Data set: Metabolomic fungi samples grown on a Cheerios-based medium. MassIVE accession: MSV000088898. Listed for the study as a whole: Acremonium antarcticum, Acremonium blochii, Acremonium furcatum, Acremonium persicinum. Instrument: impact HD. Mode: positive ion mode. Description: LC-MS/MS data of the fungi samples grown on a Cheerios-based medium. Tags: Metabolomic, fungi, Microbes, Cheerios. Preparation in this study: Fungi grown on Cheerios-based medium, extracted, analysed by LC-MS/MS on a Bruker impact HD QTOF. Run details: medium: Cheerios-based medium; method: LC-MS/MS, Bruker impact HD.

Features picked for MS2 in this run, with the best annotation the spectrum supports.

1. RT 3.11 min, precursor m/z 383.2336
175.1229; 3
239.1546; 6 (C16H19N2+ loss of C7H12O3)
290.1786; 10 (C20H22N2+•)
291.1822; 3
305.2021; 24 (C21H25N2+ loss of C2H6O3)
306.2064; 6
314.1637; 100 (C18H22N2O3+•)
315.1667; 21
365.2231; 4 (C23H29N2O2+ loss of H2O)
383.2344; 17 (C23H31N2O3+ (precursor))
ID: Ion C23H31N2O3+, likely [M+H]+ of C23H30N2O3; structure open. Likely class: Ergoline and derivatives.
Structure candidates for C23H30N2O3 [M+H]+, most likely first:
- C=CC(C)(C)c1[nH]c2cccc3c2c1CC1N(C)CC(C)C(OC(C)=O)C31O (in silico), p=0.17
- something else, p=0.83

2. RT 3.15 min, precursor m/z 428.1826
213.1034; 24 (C13H13N2O+)
257.0566; 26 (C13H9N2O4+ loss of C9H17NO2)
267.1139; 35 (C16H15N2O2+ loss of C6H11NO4)
282.1254; 28 (C16H16N3O2+ loss of C6H10O4)
295.1087; 45 (C17H15N2O3+ loss of C5H11NO3)
326.1147; 100 (C17H16N3O4+ loss of C5H10O2)
327.1173; 21
354.1094; 54 (C18H16N3O5+ loss of C4H10O)
356.1607; 20 (C19H22N3O4+ loss of C3H4O2)
364.1660; 40 (C21H22N3O3+ loss of CH2O2 + H2O)
ID: Ion C22H26N3O6+, likely [M+H]+ of C22H25N3O6; structure open.
Structure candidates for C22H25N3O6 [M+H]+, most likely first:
- COc1ccc2c(c1)NC1(C2=O)C(C=C(C)C)N2C(=O)C3CCCN3C(=O)C2(O)C1O, p=0.04
- Spirotryprostatin F, COc1ccc2c(c1)NC(=O)C21C(C=C(C)C)N2C(=O)C3CCCN3C(=O)C2(O)C1O, p=0.04
- COc1ccc2c3c([nH]c2c1)C(CC(C)(C)O)N1C(=O)C2CCCN2C(=O)C1(O)C3=O (in silico), p=0.03
- something else, p=0.89

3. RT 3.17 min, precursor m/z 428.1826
213.1031; 53 (C13H13N2O+)
229.0614; 22 (C12H9N2O3+ loss of C10H17NO3)
257.0560; 23 (C13H9N2O4+ loss of C9H17NO2)
267.1136; 49 (C16H15N2O2+ loss of C6H11NO4)
282.1249; 35 (C16H16N3O2+ loss of C6H10O4)
295.1075; 42 (C17H15N2O3+ loss of C5H11NO3)
326.1146; 100 (C17H16N3O4+ loss of C5H10O2)
354.1099; 57 (C18H16N3O5+ loss of C4H10O)
356.1613; 42 (C19H22N3O4+ loss of C3H4O2)
364.1678; 39 (C21H22N3O3+ loss of CH2O2 + H2O)
ID: Ion C22H26N3O6+, likely [M+H]+ of C22H25N3O6; structure open.
Structure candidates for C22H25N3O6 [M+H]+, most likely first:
- COc1ccc2c(c1)NC1(C2=O)C(C=C(C)C)N2C(=O)C3CCCN3C(=O)C2(O)C1O, p=0.04
- Spirotryprostatin F, COc1ccc2c(c1)NC(=O)C21C(C=C(C)C)N2C(=O)C3CCCN3C(=O)C2(O)C1O, p=0.04
- COc1ccc2c3c([nH]c2c1)C(CC(C)(C)O)N1C(=O)C2CCCN2C(=O)C1(O)C3=O (in silico), p=0.03
- something else, p=0.89

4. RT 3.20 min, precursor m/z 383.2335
186.0916; 9 (C12H12NO+ loss of C11H19NO2)
199.0872; 9 (C12H11N2O+ loss of C11H20O2)
210.0918; 9 (C14H12NO+ loss of C9H19NO2)
290.1784; 19 (C20H22N2+•)
305.2019; 36 (C21H25N2+ loss of C2H6O3)
306.2047; 9
314.1634; 100 (C18H22N2O3+•)
315.1665; 21
324.1349; 7
365.2233; 6 (C23H29N2O2+ loss of H2O)
ID: Ion C23H31N2O3+, likely [M+H]+ of C23H30N2O3; structure open. Likely class: Ergoline and derivatives.
Structure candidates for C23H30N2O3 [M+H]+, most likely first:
- C=CC(C)(C)c1[nH]c2cccc3c2c1CC1N(C)CC(C)C(OC(C)=O)C31O (in silico), p=0.17
- something else, p=0.83

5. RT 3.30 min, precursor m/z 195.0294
81.0348; 6
96.0210; 9 (C5H4O2+•)
108.0205; 21 (C6H4O2+•)
124.0153; 53 (C6H4O3+•)
135.0085; 11
136.0154; 33 (C7H4O3+•)
152.0115; 49 (C7H4O4+•)
167.0350; 33 (C8H7O4+ loss of CO)
170.0224; 18 (C7H6O5+•)
195.0299; 100 (C9H7O5+ (precursor))
ID: Ion C9H7O5+, likely [M+H]+ of C9H6O5; structure open.
Structure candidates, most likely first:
- 5-hydroxy-6-methoxy-2-benzofuran-1,3-dione, COc1cc2c(cc1O)C(=O)OC2=O as [M+H]+, p=0.23
- 2,4-dihydroxy-6-methoxycarbonylbenzoic acid, COC(=O)c1cc(O)cc(O)c1C(=O)O as [M+H-H2O]+, p=0.04
- something else, p=0.73

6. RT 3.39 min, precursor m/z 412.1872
188.0713; 18 (C11H10NO2+)
213.0666; 15 (C12H9N2O2+ loss of C10H17NO3)
231.0774; 14 (C12H11N2O3+ loss of C10H15NO2)
241.0616; 21 (C13H9N2O3+ loss of C9H17NO2)
259.0723; 29 (C13H11N2O4+ loss of C9H15NO)
287.1400; 12 (C16H19N2O3+ loss of C6H7NO2)
310.1195; 100 (C17H16N3O3+ loss of C5H10O2)
311.1227; 19
338.1147; 20 (C18H16N3O4+ loss of C4H10O)
356.1254; 16 (C18H18N3O5+ loss of C4H8)
ID: Composition C22H26N3O5+; not identified further.

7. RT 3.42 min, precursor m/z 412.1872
188.0714; 20 (C11H10NO2+)
213.0664; 18 (C12H9N2O2+ loss of C10H17NO3)
231.0773; 16 (C12H11N2O3+ loss of C10H15NO2)
241.0619; 21 (C13H9N2O3+ loss of C9H17NO2)
259.0721; 33 (C13H11N2O4+ loss of C9H15NO)
287.1400; 14 (C16H19N2O3+ loss of C6H7NO2)
310.1198; 100 (C17H16N3O3+ loss of C5H10O2)
311.1228; 21
338.1150; 20 (C18H16N3O4+ loss of C4H10O)
356.1255; 17 (C18H18N3O5+ loss of C4H8)
ID: Composition C22H26N3O5+; not identified further.

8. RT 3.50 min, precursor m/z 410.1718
267.1137; 32 (C16H15N2O2+ loss of C6H9NO3)
269.1288; 25 (C16H17N2O2+ loss of C6H7NO3)
287.1399; 51 (C16H19N2O3+ loss of C6H5NO2)
295.1085; 100 (C17H15N2O3+ loss of C5H9NO2)
296.1119; 20
297.1238; 19 (C17H17N2O3+ loss of C5H7NO2)
310.1193; 19 (C17H16N3O3+ loss of C5H8O2)
313.1194; 17 (C17H17N2O4+ loss of C5H7NO)
315.1348; 23 (C17H19N2O4+ loss of C5H5NO)
364.1669; 21 (C21H22N3O3+ loss of CH2O2)
ID: Ion C22H24N3O5+, likely [M+H]+ of C22H23N3O5; structure open.
